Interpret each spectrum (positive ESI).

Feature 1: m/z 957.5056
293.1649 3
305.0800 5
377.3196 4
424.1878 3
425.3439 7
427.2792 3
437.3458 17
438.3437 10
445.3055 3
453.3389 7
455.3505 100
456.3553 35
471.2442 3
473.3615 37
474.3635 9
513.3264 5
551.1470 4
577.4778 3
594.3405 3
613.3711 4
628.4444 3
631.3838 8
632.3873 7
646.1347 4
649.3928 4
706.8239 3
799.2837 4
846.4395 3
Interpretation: Likely formula C48H76O19 ([M+H]+, ion C48H77O19+). Retention 4.6 min.

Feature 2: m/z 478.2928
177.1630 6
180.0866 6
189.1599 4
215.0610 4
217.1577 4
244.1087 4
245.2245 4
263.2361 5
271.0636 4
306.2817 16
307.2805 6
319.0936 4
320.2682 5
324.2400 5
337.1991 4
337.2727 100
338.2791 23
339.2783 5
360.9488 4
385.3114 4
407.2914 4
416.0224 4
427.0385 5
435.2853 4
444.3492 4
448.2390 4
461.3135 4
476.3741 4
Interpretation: LPE 18:2, C23H44NO7P, [M+H]+; lysophosphatidylethanolamine by its class-specific fragments. Retention 6.3 min.

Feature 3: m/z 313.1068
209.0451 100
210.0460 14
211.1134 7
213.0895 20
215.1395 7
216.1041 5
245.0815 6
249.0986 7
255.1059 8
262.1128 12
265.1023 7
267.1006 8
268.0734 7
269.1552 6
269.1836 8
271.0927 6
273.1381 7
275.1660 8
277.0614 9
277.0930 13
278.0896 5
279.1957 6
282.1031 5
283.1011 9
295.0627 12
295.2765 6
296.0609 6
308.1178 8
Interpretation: Ion formula C18H17O5+; adduct and structure open. Retention 4.4 min.

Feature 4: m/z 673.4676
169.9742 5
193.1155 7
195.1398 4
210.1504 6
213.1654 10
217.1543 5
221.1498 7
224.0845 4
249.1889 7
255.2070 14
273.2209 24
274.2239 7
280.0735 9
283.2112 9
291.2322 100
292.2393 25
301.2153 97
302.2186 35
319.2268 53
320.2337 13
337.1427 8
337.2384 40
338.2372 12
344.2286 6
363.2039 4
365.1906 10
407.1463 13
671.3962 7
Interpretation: Ion formula C40H65O8+; adduct and structure open. Retention 6.0 min.

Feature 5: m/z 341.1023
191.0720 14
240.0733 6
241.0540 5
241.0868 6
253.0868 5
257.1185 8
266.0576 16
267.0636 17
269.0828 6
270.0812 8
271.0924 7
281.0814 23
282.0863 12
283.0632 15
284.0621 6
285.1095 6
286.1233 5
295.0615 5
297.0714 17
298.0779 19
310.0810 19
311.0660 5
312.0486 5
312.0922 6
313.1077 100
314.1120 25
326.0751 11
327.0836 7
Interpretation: Ion formula C19H17O6+; adduct and structure open. Retention 4.7 min.
Candidates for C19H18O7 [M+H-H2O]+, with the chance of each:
- 12alpha-Hydroxymunduserone, COc1ccc2c(c1)OC1COc3cc(OC)c(OC)cc3C1(O)C2=O, p=0.30
- other, p=0.70

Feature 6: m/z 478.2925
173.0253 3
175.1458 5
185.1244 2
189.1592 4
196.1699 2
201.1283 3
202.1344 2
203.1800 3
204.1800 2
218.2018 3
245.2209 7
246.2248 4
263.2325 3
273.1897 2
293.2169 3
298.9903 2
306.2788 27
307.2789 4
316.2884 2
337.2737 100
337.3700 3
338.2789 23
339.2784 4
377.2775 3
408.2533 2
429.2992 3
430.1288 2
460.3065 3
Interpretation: lysophosphatidylethanolamine; LPE 18:2; C23H44NO7P; [M+H]+. Retention 6.3 min.

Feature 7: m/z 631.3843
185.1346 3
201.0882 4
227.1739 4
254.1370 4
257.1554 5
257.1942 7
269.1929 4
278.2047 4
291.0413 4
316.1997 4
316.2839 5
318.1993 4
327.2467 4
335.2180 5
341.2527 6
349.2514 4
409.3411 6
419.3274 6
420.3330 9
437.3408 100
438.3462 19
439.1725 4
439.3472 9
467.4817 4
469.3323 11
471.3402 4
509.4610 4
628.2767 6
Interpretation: Ion formula C36H55O9+; adduct and structure open. Retention 5.7 min.

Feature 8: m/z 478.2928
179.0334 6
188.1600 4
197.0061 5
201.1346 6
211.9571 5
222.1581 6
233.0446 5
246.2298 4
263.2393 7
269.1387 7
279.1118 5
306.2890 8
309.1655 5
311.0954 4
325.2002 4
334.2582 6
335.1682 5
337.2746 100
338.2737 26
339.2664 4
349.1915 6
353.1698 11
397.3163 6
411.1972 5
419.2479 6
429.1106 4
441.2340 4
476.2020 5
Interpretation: Level 3: LPE 18:2 | C23H44NO7P | [M+H]+. The chain is known only by its carbons and double bonds. Retention 6.2 min.

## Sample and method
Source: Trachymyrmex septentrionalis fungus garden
Mass spectrometer: maXis
Study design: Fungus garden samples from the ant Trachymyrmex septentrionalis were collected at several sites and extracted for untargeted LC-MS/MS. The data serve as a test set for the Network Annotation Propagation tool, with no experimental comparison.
Material: fungus garden
Method: C18 reversed phase, ESI, maXis Q-TOF
Extract: dichloromethane/methanol
Dataset: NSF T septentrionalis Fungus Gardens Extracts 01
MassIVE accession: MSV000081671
